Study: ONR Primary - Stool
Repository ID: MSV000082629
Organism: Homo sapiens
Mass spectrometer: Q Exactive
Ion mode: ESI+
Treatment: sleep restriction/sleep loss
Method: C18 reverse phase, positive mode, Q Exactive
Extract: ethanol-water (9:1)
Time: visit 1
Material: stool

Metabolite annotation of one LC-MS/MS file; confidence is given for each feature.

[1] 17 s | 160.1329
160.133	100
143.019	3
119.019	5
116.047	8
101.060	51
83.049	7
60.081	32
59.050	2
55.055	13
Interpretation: Composition C8H18NO2+; not identified further. Confidence 1.00.
Peak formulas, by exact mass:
  m/z 160.133 C8H18NO2+ (precursor)
  m/z 101.060 C5H9O2+
  m/z 83.049 C5H7O+
  m/z 60.081 C3H10N+
  m/z 59.050 C3H7O+
  m/z 55.055 C4H7+

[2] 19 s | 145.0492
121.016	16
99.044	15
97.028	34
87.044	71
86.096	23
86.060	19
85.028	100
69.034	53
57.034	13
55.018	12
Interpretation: The ion is best explained as C6H9O4+.
Peak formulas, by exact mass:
  m/z 99.044 C5H7O2+
  m/z 97.028 C5H5O2+
  m/z 87.044 C4H7O2+
  m/z 85.028 C4H5O2+
  m/z 69.034 C4H5O+
  m/z 57.034 C3H5O+
  m/z 55.018 C3H3O+

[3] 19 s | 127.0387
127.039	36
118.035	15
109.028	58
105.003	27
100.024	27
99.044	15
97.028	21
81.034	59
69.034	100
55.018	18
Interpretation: Composition C6H7O3+; not identified further. Confidence 1.00.
Peak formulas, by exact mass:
  m/z 127.039 C6H7O3+ (precursor)
  m/z 109.028 C6H5O2+
  m/z 99.044 C5H7O2+
  m/z 97.028 C5H5O2+
  m/z 81.034 C5H5O+
  m/z 69.034 C4H5O+
  m/z 55.018 C3H3O+

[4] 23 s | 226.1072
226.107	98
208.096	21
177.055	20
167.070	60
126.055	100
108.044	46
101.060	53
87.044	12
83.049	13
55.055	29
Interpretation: Composition C11H16NO4+; not identified further. Confidence 0.99.
Peak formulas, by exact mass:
  m/z 226.107 C11H16NO4+ (precursor)
  m/z 208.096 C11H14NO3+
  m/z 177.055 C10H9O3+
  m/z 167.070 C9H11O3+
  m/z 126.055 C6H8NO2+
  m/z 108.044 C6H6NO+
  m/z 101.060 C5H9O2+
  m/z 87.044 C4H7O2+
  m/z 83.049 C5H7O+
  m/z 55.055 C4H7+

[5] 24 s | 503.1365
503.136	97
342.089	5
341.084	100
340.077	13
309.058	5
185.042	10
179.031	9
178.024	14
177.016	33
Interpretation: Ion C19H28NaO14+, likely [M+Na]+ of C19H28O14; structure open. Class: Organooxygen compounds. Confidence 0.99.
Structure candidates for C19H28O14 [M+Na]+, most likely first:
  COc1cc(O)cc(OC2OC(CO)C(O)C(O)C2O)c1OC1OC(CO)C(O)C(O)C1O (in silico), p=0.11
  COc1c(OC2OC(CO)C(O)C(O)C2O)ccc(OC2OC(CO)C(O)C(O)C2O)c1O (in silico), p=0.04
  COc1cc(OC2OC(CO)C(O)C(O)C2O)cc(O)c1OC1OC(CO)C(O)C(O)C1O (in silico), p=0.04
  none of these, p=0.81
Peak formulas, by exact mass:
  m/z 503.136 C19H28NaO14+ (precursor)
  m/z 341.084 C13H18NaO9+
  m/z 340.077 C13H17NaO9+•
  m/z 309.058 C12H14NaO8+
  m/z 185.042 C6H10NaO5+
  m/z 179.031 C7H8NaO4+
  m/z 178.024 C7H7NaO4+•
  m/z 177.016 C7H6NaO4+

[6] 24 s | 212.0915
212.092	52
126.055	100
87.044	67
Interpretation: Ion C10H14NO4+, likely [M+H]+ of C10H13NO4; structure open. Confidence 0.91.
Structure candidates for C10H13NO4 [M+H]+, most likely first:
  4-(3-hydroxy-2-methyl-4-oxo-1-pyridinyl)butanoic acid, Cc1c(O)c(=O)ccn1CCCC(=O)O, p=0.12
  4-[5-hydroxy-2-(hydroxymethyl)pyridin-1-ium-1-yl]butanoate, O=C([O-])CCC[n+]1cc(O)ccc1CO, p=0.04
  none of these, p=0.84
Peak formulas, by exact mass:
  m/z 212.092 C10H14NO4+ (precursor)
  m/z 126.055 C6H8NO2+
  m/z 87.044 C4H7O2+

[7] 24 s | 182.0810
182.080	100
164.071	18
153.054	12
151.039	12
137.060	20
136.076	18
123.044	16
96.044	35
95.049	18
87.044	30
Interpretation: Composition C9H12NO3+; not identified further. Confidence 1.00.
Structure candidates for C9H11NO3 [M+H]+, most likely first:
  Tyrosine, NC(Cc1ccc(O)cc1)C(=O)O, p=0.17
  none of these, p=0.83
Peak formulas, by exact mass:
  m/z 182.080 C9H12NO3+ (precursor)
  m/z 164.071 C9H10NO2+
  m/z 153.054 C8H9O3+
  m/z 151.039 C8H7O3+
  m/z 137.060 C8H9O2+
  m/z 136.076 C8H10NO+
  m/z 123.044 C7H7O2+
  m/z 96.044 C5H6NO+
  m/z 95.049 C6H7O+
  m/z 87.044 C4H7O2+

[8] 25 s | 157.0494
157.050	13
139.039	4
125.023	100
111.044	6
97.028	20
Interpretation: Ion C7H9O4+, likely [M+H]+ of C7H8O4; structure open. Confidence 0.97.
Peak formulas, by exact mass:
  m/z 157.050 C7H9O4+ (precursor)
  m/z 139.039 C7H7O3+
  m/z 125.023 C6H5O3+
  m/z 111.044 C6H7O2+
  m/z 97.028 C5H5O2+

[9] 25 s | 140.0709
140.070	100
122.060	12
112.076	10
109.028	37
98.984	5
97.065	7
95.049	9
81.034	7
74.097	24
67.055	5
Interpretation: Composition C7H10NO2+; not identified further. Confidence 0.99.
Structure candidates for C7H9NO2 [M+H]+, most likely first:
  Rolziracetam, O=C1CCC2CCC(=O)N12, p=0.07
  2-(methylamino)benzene-1,4-diol, CNc1cc(O)ccc1O, p=0.04
  none of these, p=0.89
Peak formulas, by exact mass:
  m/z 140.070 C7H10NO2+ (precursor)
  m/z 122.060 C7H8NO+
  m/z 112.076 C6H10NO+
  m/z 109.028 C6H5O2+
  m/z 97.065 C6H9O+
  m/z 95.049 C6H7O+
  m/z 81.034 C5H5O+
  m/z 67.055 C5H7+

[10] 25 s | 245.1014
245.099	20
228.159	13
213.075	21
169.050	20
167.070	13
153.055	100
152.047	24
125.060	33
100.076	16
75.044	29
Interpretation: Ion C11H17O6+, likely [M+H]+ of C11H16O6; structure open. Confidence 0.92.
Peak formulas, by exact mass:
  m/z 245.099 C11H17O6+ (precursor)
  m/z 213.075 C10H13O5+
  m/z 169.050 C8H9O4+
  m/z 167.070 C9H11O3+
  m/z 153.055 C8H9O3+
  m/z 152.047 C8H8O3+•
  m/z 125.060 C7H9O2+
  m/z 75.044 C3H7O2+

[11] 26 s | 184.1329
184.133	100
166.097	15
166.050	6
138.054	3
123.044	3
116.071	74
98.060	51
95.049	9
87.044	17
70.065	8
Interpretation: Composition C10H18NO2+; not identified further. Confidence 1.00.
Peak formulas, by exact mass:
  m/z 184.133 C10H18NO2+ (precursor)
  m/z 116.071 C5H10NO2+
  m/z 98.060 C5H8NO+
  m/z 95.049 C6H7O+
  m/z 87.044 C4H7O2+
  m/z 70.065 C4H8N+

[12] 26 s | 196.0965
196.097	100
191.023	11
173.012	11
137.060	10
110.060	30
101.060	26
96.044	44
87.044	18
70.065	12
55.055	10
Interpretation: Composition C10H14NO3+; not identified further. Confidence 0.98.
Peak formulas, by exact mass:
  m/z 196.097 C10H14NO3+ (precursor)
  m/z 137.060 C8H9O2+
  m/z 110.060 C6H8NO+
  m/z 101.060 C5H9O2+
  m/z 96.044 C5H6NO+
  m/z 87.044 C4H7O2+
  m/z 70.065 C4H8N+
  m/z 55.055 C4H7+

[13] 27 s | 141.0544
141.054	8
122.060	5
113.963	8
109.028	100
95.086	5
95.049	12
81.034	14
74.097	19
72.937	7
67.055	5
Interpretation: Ion C7H9O3+, likely [M+H]+ of C7H8O3; structure open. Confidence 0.97.
Structure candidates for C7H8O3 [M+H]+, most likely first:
  2-Methoxyhydroquinone, COc1cc(O)ccc1O, p=0.27
  3-Methoxycatechol, COc1cccc(O)c1O, p=0.05
  4-methoxybenzene-1,3-diol, COc1ccc(O)cc1O, p=0.05
  2-methoxyresorcinol, COc1c(O)cccc1O, p=0.04
  methyl (2E,4E)-6-oxohexa-2,4-dienoate, COC(=O)C=CC=CC=O, p=0.04
  none of these, p=0.55
Peak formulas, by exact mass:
  m/z 141.054 C7H9O3+ (precursor)
  m/z 109.028 C6H5O2+
  m/z 95.049 C6H7O+
  m/z 81.034 C5H5O+
  m/z 67.055 C5H7+

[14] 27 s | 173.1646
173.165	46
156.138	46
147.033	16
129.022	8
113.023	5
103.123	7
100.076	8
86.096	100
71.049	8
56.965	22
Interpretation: Ion C9H21N2O+, likely [M+H]+ of C9H20N2O; structure open. Class: Carboximidic acids and derivatives. Confidence 0.96.
Structure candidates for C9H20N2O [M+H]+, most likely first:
  N-(5-aminopentyl)butanamide, CCCC(=O)NCCCCCN (in silico), p=0.11
  N-(5-aminopentyl)-2-methylpropanamide, CC(C)C(=O)NCCCCCN, p=0.05
  none of these, p=0.84
Peak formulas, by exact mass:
  m/z 173.165 C9H21N2O+ (precursor)
  m/z 156.138 C9H18NO+
  m/z 103.123 C5H15N2+
  m/z 100.076 C5H10NO+
  m/z 86.096 C5H12N+
  m/z 71.049 C4H7O+

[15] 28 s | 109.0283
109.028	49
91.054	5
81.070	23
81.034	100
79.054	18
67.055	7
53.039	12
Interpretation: Composition C6H5O2+; not identified further. Confidence 1.00.
Structure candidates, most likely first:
  1,4-benzoquinone, O=C1C=CC(=O)C=C1 as [M+H]+, p=0.27
  5-Hydroxymethyl-2-furancarboxaldehyde, O=Cc1ccc(CO)o1 as [M+H-H2O]+, p=0.10
  1,2-Benzoquinone, O=C1C=CC=CC1=O as [M+H]+, p=0.06
  none of these, p=0.57
Peak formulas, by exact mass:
  m/z 109.028 C6H5O2+ (precursor)
  m/z 81.034 C5H5O+
  m/z 53.039 C4H5+

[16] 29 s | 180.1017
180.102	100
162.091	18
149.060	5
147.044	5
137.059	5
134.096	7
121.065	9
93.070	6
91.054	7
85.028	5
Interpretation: Composition C10H14NO2+; not identified further. Confidence 0.99.
Peak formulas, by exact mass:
  m/z 180.102 C10H14NO2+ (precursor)
  m/z 162.091 C10H12NO+
  m/z 149.060 C9H9O2+
  m/z 137.059 C8H9O2+
  m/z 134.096 C9H12N+
  m/z 121.065 C8H9O+
  m/z 93.070 C7H9+
  m/z 91.054 C7H7+
  m/z 85.028 C4H5O2+

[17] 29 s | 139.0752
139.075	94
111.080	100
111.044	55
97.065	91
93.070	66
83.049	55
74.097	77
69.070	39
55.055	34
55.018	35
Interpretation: Composition C8H11O2+; not identified further. Confidence 0.99.
Peak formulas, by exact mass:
  m/z 139.075 C8H11O2+ (precursor)
  m/z 111.080 C7H11O+
  m/z 111.044 C6H7O2+
  m/z 97.065 C6H9O+
  m/z 93.070 C7H9+
  m/z 83.049 C5H7O+
  m/z 69.070 C5H9+
  m/z 55.055 C4H7+
  m/z 55.018 C3H3O+

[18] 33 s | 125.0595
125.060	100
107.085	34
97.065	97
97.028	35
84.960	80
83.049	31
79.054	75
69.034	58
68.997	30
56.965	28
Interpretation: Composition C7H9O2+; not identified further. Confidence 1.00.
Peak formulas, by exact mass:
  m/z 125.060 C7H9O2+ (precursor)
  m/z 97.065 C6H9O+
  m/z 97.028 C5H5O2+
  m/z 83.049 C5H7O+
  m/z 79.054 C6H7+
  m/z 69.034 C4H5O+
  m/z 68.997 C3HO2+

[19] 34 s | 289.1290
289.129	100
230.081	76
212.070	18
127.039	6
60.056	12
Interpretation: Tentative composition C14H17N4O3+. Confidence 0.63.
Peak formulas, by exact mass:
  m/z 289.129 C14H17N4O3+ (precursor)
  m/z 230.081 C13H12NO3+
  m/z 212.070 C13H10NO2+
  m/z 127.039 C6H7O3+

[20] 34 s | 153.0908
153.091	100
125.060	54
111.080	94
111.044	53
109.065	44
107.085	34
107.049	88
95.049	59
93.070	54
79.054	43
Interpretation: Composition C9H13O2+; not identified further. Confidence 1.00.
Peak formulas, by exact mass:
  m/z 153.091 C9H13O2+ (precursor)
  m/z 125.060 C7H9O2+
  m/z 111.080 C7H11O+
  m/z 111.044 C6H7O2+
  m/z 109.065 C7H9O+
  m/z 107.085 C8H11+
  m/z 107.049 C7H7O+
  m/z 95.049 C6H7O+
  m/z 93.070 C7H9+
  m/z 79.054 C6H7+
